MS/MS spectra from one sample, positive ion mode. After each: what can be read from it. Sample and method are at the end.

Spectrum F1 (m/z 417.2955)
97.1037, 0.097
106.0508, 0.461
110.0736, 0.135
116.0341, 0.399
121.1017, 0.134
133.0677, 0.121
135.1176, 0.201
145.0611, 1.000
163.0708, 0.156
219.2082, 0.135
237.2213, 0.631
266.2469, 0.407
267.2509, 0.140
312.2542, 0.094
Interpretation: Ion C21H41N2O6+, likely [M+H]+ of C21H40N2O6; structure open. Eluted at 6.3 min.
Structure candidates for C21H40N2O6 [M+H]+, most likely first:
- CCCCCCCCCCCCCC(O)CC(=O)NCC(=O)NC(CO)C(=O)O (in silico) (18%)
- CC(C)CCCCCCCCCCC(O)CC(=O)NCC(=O)NC(CO)C(=O)O (in silico) (4%)
- not listed (78%)
Fragment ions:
- m/z 116.0341 C4H6NO3+
- m/z 121.1017 C9H13+
- m/z 135.1176 C10H15+
- m/z 145.0611 C5H9N2O3+
- m/z 163.0708 C5H11N2O4+
- m/z 237.2213 C16H29O+
- m/z 266.2469 C17H32NO+
- m/z 312.2542 C18H34NO3+

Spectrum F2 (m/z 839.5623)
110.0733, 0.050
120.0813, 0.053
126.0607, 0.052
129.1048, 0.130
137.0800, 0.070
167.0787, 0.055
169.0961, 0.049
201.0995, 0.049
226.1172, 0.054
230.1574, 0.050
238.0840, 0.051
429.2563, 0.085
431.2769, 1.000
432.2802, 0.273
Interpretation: Composition C48H80NaO10+; not identified further. Eluted at 5.0 min.
Fragment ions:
- m/z 137.0800 C5H13O4+

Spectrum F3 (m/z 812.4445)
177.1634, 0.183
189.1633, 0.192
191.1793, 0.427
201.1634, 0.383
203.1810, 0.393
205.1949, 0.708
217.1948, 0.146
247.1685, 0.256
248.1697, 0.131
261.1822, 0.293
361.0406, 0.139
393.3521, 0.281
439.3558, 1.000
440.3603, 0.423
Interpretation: Ion C41H66NO15+, likely [M+NH4]+ of C41H62O15; structure open. Eluted at 6.1 min.
Structure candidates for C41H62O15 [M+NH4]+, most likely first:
- Betavulgaroside IV, CC1(C)CCC2(C(=O)O)CCC3(C)C(=CCC4C5(C)CCC(OC6OC(C(=O)O)C(O)C(OC(OCC(=O)O)C(O)C(=O)O)C6O)C(C)(C)C5CCC43C)C2C1 (48%)
- CC1C(OC2OC(C(=O)O)C(O)C(O)C2OC2OC(C(=O)O)C(O)C(O)C2O)CCC2(C)C1CCC1(C)C2CC=C2C3CC(C)(C(=O)O)CCC3(C)CCC21C (9%)
- not listed (43%)
Fragment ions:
- m/z 177.1634 C13H21+
- m/z 189.1633 C14H21+
- m/z 191.1793 C14H23+
- m/z 201.1634 C15H21+
- m/z 205.1949 C15H25+
- m/z 217.1948 C16H25+
- m/z 247.1685 C16H23O2+
- m/z 361.0406 C13H13O12+
- m/z 393.3521 C29H45+
- m/z 439.3558 C30H47O2+

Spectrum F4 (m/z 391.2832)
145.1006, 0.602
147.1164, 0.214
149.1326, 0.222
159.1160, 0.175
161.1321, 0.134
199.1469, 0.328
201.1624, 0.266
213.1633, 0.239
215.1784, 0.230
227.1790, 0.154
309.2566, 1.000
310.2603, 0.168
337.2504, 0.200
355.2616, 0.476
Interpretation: Level 2: 12-Ketolithocholic acid | C24H38O4 | [M+H]+ | CC(CCC(=O)O)C1CCC2C3CCC4CC(O)CCC4(C)C3CC(=O)C12C. Eluted at 5.7 min.
Fragment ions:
- m/z 145.1006 C11H13+
- m/z 147.1164 C11H15+
- m/z 149.1326 C11H17+
- m/z 159.1160 C12H15+
- m/z 161.1321 C12H17+
- m/z 199.1469 C15H19+
- m/z 213.1633 C16H21+
- m/z 215.1784 C16H23+
- m/z 227.1790 C17H23+
- m/z 309.2566 C23H33+ loss of CH6O4
- m/z 355.2616 C24H35O2+ loss of 2 H2O

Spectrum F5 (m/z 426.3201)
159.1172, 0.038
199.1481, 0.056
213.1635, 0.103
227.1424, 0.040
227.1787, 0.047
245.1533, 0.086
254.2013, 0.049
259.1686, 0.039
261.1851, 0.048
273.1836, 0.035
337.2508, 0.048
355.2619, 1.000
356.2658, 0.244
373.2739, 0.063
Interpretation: [M+NH4]+ of C24H40O5: cholic acid, CC(CCC(=O)O)C1CCC2C3C(O)CC4CC(O)CCC4(C)C3CC(O)C12C, or an isomer much like it. Likely class: Steroids and steroid derivatives. Eluted at 5.2 min.
Structure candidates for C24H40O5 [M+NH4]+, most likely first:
- cholic acid, CC(CCC(=O)O)C1CCC2C3C(O)CC4CC(O)CCC4(C)C3CC(O)C12C (45%)
- Muricholic acid, CC(CCC(=O)O)C1CCC2C3C(O)C(O)C4CC(O)CCC4(C)C3CCC12C (10%)
- CC(CCC(=O)O)C1C(O)CC2C3C(O)CC4CCCCC4(C)C3CC(O)C21C (7%)
- CC(CCC(=O)O)C1CC(O)C2C3CCC4CC(O)CCC4(C)C3C(O)CC12C (5%)
- 1,3,12-Trihydroxycholan-24-oic acid, CC(CCC(=O)O)C1CCC2C3CCC4CC(O)CC(O)C4(C)C3CC(O)C12C (4%)
- not listed (29%)
Fragment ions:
- m/z 199.1481 C15H19+
- m/z 213.1635 C16H21+
- m/z 227.1424 C16H19O+
- m/z 227.1787 C17H23+
- m/z 337.2508 C24H33O+ loss of H11NO4
- m/z 355.2619 C24H35O2+ loss of H9NO3
- m/z 373.2739 C24H37O3+ loss of 2 H2O + NH3

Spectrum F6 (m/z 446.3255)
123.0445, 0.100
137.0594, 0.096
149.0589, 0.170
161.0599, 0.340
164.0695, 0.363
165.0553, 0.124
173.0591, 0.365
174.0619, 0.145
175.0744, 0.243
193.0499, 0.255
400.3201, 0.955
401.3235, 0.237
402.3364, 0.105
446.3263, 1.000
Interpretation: Composition C27H44NO4+; not identified further. Eluted at 6.6 min.
Fragment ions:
- m/z 123.0445 C7H7O2+
- m/z 137.0594 C8H9O2+
- m/z 149.0589 C9H9O2+
- m/z 161.0599 C10H9O2+
- m/z 164.0695 C9H10NO2+
- m/z 165.0553 C9H9O3+
- m/z 173.0591 C11H9O2+
- m/z 175.0744 C11H11O2+
- m/z 193.0499 C10H9O4+
- m/z 400.3201 C26H42NO2+ loss of CH2O2
- m/z 402.3364 C26H44NO2+ loss of CO2
- m/z 446.3263 precursor

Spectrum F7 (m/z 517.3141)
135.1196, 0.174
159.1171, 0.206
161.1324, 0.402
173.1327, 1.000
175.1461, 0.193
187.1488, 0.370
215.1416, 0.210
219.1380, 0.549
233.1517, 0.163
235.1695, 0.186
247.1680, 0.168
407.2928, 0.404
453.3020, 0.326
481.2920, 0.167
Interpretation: Ion C30H45O7+, likely [M+H]+ of C30H44O7; structure open. Eluted at 5.1 min.
Fragment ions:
- m/z 159.1171 C12H15+
- m/z 161.1324 C12H17+
- m/z 173.1327 C13H17+
- m/z 187.1488 C14H19+
- m/z 219.1380 C14H19O2+
- m/z 235.1695 C15H23O2+
- m/z 247.1680 C16H23O2+
- m/z 407.2928 C28H39O2+
- m/z 481.2920 C30H41O5+ loss of 2 H2O

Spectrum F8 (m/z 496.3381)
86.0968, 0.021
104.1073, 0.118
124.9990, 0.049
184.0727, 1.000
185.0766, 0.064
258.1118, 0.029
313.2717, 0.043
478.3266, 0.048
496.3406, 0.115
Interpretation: LPC 16:0, C24H50NO7P, [M+H]+; lysophosphatidylcholine by its class-specific fragments. Eluted at 6.5 min.
Fragment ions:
- m/z 104.1073 C5H14NO+
- m/z 124.9990 C2H6O4P+
- m/z 184.0727 C5H15NO4P+
- m/z 478.3266 C24H49NO6P+ loss of H2O
- m/z 496.3406 precursor

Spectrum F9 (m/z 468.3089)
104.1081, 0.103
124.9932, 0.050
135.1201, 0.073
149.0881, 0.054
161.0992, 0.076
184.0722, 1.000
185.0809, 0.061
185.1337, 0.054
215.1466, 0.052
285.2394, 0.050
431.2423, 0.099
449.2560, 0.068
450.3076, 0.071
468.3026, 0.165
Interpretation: Fragments are those of a lysophosphatidylcholine. Mass fits LPC 14:0, C22H46NO7P, as [M+H]+. Eluted at 5.9 min.
Fragment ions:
- m/z 184.0722 C5H15NO4P+
- m/z 185.0809 C9H13O4+
- m/z 468.3026 precursor

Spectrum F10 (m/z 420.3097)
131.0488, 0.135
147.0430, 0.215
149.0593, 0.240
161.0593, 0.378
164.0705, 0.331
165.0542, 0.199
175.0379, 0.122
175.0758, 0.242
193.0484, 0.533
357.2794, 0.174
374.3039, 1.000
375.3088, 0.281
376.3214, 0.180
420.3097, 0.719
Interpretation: Ion C25H42NO4+, likely [M+H]+ of C25H41NO4; structure open. Eluted at 6.4 min.
Structure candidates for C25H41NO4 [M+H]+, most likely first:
- CCCCCCCCCCCCCCCC1NC(C(=O)O)Cc2cc(O)c(O)cc21 (in silico) (16%)
- not listed (84%)
Fragment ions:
- m/z 131.0488 C9H7O+
- m/z 147.0430 C9H7O2+
- m/z 149.0593 C9H9O2+
- m/z 161.0593 C10H9O2+
- m/z 164.0705 C9H10NO2+
- m/z 165.0542 C9H9O3+
- m/z 175.0379 C10H7O3+
- m/z 175.0758 C11H11O2+
- m/z 193.0484 C10H9O4+
- m/z 357.2794 C24H37O2+ loss of CH5NO2
- m/z 374.3039 C24H40NO2+ loss of CH2O2
- m/z 376.3214 C24H42NO2+ loss of CO2
- m/z 420.3097 precursor

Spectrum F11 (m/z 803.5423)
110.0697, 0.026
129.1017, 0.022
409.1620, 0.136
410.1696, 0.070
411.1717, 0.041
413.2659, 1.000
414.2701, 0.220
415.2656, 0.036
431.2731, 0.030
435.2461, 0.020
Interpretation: Composition C48H76NaO8+; not identified further. Eluted at 5.7 min.
Fragment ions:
- m/z 409.1620 C22H26NaO6+
- m/z 413.2659 C24H38NaO4+

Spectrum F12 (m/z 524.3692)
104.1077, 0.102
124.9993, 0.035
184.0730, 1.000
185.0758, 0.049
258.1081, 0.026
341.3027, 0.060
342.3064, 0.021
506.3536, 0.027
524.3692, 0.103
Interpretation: [M+H]+ of LPC 18:0, C26H54NO7P (rule-based lipid annotation). Eluted at 7.2 min.
Fragment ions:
- m/z 104.1077 C5H14NO+
- m/z 184.0730 C5H15NO4P+
- m/z 524.3692 precursor

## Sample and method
Sample origin: Mus musculus
Acquired on: impact
Method: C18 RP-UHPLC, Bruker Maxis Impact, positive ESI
Extract: methanol-water (1:1)
Material: caecum tissue
Health: healthy
Project: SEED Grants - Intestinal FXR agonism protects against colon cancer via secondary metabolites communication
